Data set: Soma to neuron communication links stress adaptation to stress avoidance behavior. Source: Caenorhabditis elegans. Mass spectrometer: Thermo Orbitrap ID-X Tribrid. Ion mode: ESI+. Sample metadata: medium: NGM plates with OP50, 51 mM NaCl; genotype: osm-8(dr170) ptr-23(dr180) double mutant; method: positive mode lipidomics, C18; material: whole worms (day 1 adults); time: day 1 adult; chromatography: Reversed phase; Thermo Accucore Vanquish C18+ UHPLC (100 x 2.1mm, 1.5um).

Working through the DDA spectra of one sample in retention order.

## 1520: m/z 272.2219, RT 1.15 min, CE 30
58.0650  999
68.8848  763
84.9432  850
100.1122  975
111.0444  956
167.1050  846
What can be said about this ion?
Composition C15H30NO3+; not identified further.
Peaks:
  58.0650 C3H8N+
  100.1122 C6H14N+
  111.0444 C6H7O2+

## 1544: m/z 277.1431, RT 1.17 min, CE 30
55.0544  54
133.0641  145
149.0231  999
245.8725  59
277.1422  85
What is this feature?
Composition C16H21O4+; not identified further.
Peaks:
  55.0544 C4H7+
  133.0641 C9H9O+
  149.0231 C8H5O3+
  277.1422 precursor

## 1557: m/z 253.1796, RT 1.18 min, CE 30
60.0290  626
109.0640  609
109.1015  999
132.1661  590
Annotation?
Composition C15H25O3+; not identified further.
Peaks:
  109.0640 C7H9O+
  109.1015 C8H13+
Ranked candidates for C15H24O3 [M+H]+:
  methyl 3-(3,4-dimethyl-5-pentylfuran-2-yl)propanoate, CCCCCc1oc(CCC(=O)OC)c(C)c1C 0.04
  CC1CCC2(C)C(C1)OC1CC(O)C2(C)C12CO2 0.03
  (4-methyl-2-oxocyclohex-3-en-1-yl) octanoate, CCCCCCCC(=O)OC1CCC(C)=CC1=O 0.03
  not listed 0.90

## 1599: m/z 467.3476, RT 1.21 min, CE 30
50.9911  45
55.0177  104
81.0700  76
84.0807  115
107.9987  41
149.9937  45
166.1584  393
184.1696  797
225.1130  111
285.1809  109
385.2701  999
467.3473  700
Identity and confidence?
Formula only (level 4): ion C26H47N2O5+; adduct uncertain.
Peaks:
  55.0177 C3H3O+
  81.0700 C6H9+
  84.0807 C5H10N+
  166.1584 C11H20N+
  184.1696 C11H22NO+
  285.1809 C14H25N2O4+
  385.2701 C20H37N2O5+ loss of C6H10
  467.3473 precursor

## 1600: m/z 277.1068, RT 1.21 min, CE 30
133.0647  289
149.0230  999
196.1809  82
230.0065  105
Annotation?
Composition C15H17O5+; not identified further.
Peaks:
  133.0647 C9H9O+
  149.0230 C8H5O3+

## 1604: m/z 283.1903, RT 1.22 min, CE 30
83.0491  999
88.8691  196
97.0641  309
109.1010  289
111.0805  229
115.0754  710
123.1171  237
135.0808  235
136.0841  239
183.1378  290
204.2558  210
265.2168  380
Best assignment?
Composition C16H27O4+; not identified further.
Peaks:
  83.0491 C5H7O+
  97.0641 C6H9O+
  109.1010 C8H13+
  111.0805 C7H11O+
  115.0754 C6H11O2+
  123.1171 C9H15+
  135.0808 C9H11O+
  183.1378 C11H19O2+

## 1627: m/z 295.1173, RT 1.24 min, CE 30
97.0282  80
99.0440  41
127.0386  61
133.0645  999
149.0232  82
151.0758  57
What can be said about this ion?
Composition C15H19O6+; not identified further.
Peaks:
  97.0282 C5H5O2+
  99.0440 C5H7O2+
  127.0386 C6H7O3+
  133.0645 C9H9O+
  149.0232 C8H5O3+
  151.0758 C9H11O2+

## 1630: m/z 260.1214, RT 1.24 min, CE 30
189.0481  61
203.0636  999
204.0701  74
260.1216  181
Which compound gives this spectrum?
Level 4: C14H18N3S+.
Peaks:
  189.0481 C10H9N2S+ loss of C4H9N
  203.0636 C11H11N2S+ loss of C3H7N
  260.1216 precursor

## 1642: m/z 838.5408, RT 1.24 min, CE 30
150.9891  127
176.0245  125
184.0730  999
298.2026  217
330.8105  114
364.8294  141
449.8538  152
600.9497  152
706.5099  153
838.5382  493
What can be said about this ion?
The ion is best explained as C49H77NO8P+.
Peaks:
  184.0730 C5H15NO4P+
  838.5382 precursor

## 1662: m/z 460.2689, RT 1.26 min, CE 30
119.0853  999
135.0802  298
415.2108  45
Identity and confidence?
Level 4: C26H38NO6+.
Peaks:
  119.0853 C9H11+
  135.0802 C9H11O+
  415.2108 C24H31O6+ loss of C2H7N

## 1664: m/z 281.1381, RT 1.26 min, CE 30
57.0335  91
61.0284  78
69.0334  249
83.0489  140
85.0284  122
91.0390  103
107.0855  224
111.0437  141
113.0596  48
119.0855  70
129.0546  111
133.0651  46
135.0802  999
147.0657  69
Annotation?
Composition C15H21O5+; not identified further.
Peaks:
  57.0335 C3H5O+
  61.0284 C2H5O2+
  69.0334 C4H5O+
  83.0489 C5H7O+
  85.0284 C4H5O2+
  91.0390 C3H7O3+
  107.0855 C8H11+
  111.0437 C6H7O2+
  113.0596 C6H9O2+
  119.0855 C9H11+
  129.0546 C6H9O3+
  133.0651 C9H9O+
  135.0802 C9H11O+
  147.0657 C6H11O4+
Ranked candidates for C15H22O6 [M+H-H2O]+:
  Cc1ccc(C2OC(CO)C(O)C(C(O)CO)O2)cc1C 0.27
  Cc1ccc(C2OCC(O)C(C(O)C(O)CO)O2)cc1C 0.09
  Cc1ccc(C2OCC(O)C(C(O)C(O)CO)O2)c(C)c1 0.07
  not listed 0.57

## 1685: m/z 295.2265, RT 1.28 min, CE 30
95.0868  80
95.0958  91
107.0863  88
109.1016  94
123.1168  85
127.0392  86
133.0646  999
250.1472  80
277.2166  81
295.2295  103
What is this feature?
Composition C18H31O3+; not identified further.
Peaks:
  109.1016 C8H13+
  123.1168 C9H15+
  127.0392 C6H7O3+
  133.0646 C9H9O+
  277.2166 C18H29O2+ loss of H2O
  295.2295 precursor

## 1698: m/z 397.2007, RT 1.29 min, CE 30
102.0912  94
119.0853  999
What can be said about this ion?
Composition C24H29O5+; not identified further.
Peaks:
  119.0853 C9H11+
Ranked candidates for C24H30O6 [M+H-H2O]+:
  Dimethyldibenzylidene sorbitol, Cc1ccc(C2OC3COC(c4ccc(C)c(C)c4)OC3C(C(O)CO)O2)cc1C 0.21
  Cc1ccc(C)c(C2OC3COC(c4cc(C)ccc4C)OC3C(C(O)CO)O2)c1 0.07
  not listed 0.72

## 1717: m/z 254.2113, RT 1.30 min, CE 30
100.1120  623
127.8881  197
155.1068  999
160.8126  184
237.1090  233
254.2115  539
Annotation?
Composition C15H28NO2+; not identified further.
Peaks:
  100.1120 C6H14N+
  155.1068 C9H15O2+ loss of C6H13N
  254.2115 precursor

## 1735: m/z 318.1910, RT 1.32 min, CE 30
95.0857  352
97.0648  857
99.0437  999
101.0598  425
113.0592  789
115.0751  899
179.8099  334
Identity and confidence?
Tentative composition C15H28NO6+.
Peaks:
  95.0857 C7H11+
  97.0648 C6H9O+
  99.0437 C5H7O2+
  101.0598 C5H9O2+
  113.0592 C6H9O2+
  115.0751 C6H11O2+

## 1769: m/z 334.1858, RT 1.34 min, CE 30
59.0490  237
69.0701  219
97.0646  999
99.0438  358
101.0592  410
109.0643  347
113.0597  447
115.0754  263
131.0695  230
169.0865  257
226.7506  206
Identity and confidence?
Composition C15H28NO7+; not identified further.
Peaks:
  59.0490 C3H7O+
  69.0701 C5H9+
  97.0646 C6H9O+
  99.0438 C5H7O2+
  101.0592 C5H9O2+
  109.0643 C7H9O+
  113.0597 C6H9O2+
  115.0754 C6H11O2+
  131.0695 C6H11O3+
  169.0865 C9H13O3+

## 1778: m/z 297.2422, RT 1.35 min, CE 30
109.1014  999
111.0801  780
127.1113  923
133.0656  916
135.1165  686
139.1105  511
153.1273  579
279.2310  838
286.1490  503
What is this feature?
Composition C18H33O3+; not identified further.
Peaks:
  109.1014 C8H13+
  111.0801 C7H11O+
  127.1113 C8H15O+
  135.1165 C10H15+
  139.1105 C9H15O+
  153.1273 C10H17O+
  279.2310 C18H31O2+ loss of H2O

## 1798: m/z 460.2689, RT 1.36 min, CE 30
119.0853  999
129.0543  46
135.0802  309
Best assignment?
Formula only (level 4): ion C26H38NO6+; adduct uncertain.
Peaks:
  119.0853 C9H11+
  129.0543 C6H9O3+
  135.0802 C9H11O+

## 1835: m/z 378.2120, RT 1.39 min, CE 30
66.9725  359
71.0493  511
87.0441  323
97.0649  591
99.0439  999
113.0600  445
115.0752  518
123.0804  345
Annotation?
Tentative composition C17H32NO8+.
Peaks:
  71.0493 C4H7O+
  87.0441 C4H7O2+
  97.0649 C6H9O+
  99.0439 C5H7O2+
  113.0600 C6H9O2+
  115.0752 C6H11O2+
  123.0804 C8H11O+

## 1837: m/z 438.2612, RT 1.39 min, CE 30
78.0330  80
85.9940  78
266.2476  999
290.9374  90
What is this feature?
Composition C22H41KNO5+; not identified further. This ion alone may not settle the call.
Peaks:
  78.0330 C5H4N+
  266.2476 C17H32NO+
